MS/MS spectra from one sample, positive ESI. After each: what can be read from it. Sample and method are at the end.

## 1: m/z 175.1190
175.1192|1.00 (C6H15N4O2+ precursor) / 158.0930|0.16 (C6H12N3O2+ (loss of NH3)) / 130.0981|0.09 (C5H12N3O+ (loss of CH3NO)) / 116.0710|0.56 (C5H10NO2+ (piece *CCCC(N)C(=O)O)) / 95.9846|0.05 / 70.0660|0.42 (C4H8N+) /
60.0565|0.48
Assignment: Arginine, C6H14N4O2, [M+H]+, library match (level 2). SMILES N=C(N)NCCCC(N)C(=O)O Stereochemistry is not determined. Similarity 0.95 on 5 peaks. It comes off at 1730 s.

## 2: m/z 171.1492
171.1503|0.81 (C9H19N2O+ precursor) / 129.1028|0.08 (C6H13N2O+ (loss of C3H6)) / 111.0921|0.05 (C6H11N2+ (loss of C3H8O)) / 94.9346|0.04 / 89.0715|0.53 (C3H9N2O+ (loss of C6H10)) / 83.0862|0.07 (C6H11+ (loss of C3H8N2O)) /
72.0453|0.11 (C3H6NO+ (loss of C6H13N)) / 58.0660|1.00 (C3H8N+)
Assignment: Composition C9H19N2O+; not identified further. It comes off at 1729 s.
Candidates for C9H18N2O [M+H]+, with the chance of each: 3-Cyclohexyl-1,1-dimethylurea, CN(C)C(=O)NC1CCCCC1, p=0.11; something else, p=0.89

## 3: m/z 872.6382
872.6351|0.09 (C48H91NO10P+ precursor) / 687.6260|0.21 / 185.0771|0.04 / 184.0734|1.00 / 125.0000|0.08 (C2H6O4P+) / 97.1019|0.05 (C7H13+) /
95.0862|0.05 (C7H11+) / 86.0970|0.18 (C5H12N+) / 83.0862|0.05 (C6H11+) / 81.0706|0.04 (C6H9+) / 72.0970|0.06 / 69.0707|0.04 (C5H9+)
Assignment: Likely formula C48H90NO10P ([M+H]+, ion C48H91NO10P+). It comes off at 1729 s.

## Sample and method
Organism: Mus musculus
Instrument: Q Exactive
Preparation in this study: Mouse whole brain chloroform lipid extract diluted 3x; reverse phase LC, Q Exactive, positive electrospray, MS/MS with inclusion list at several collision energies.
Genotype: wild type
Material: whole brain
Extract: chloroform lipid extract, 3x diluted
Method: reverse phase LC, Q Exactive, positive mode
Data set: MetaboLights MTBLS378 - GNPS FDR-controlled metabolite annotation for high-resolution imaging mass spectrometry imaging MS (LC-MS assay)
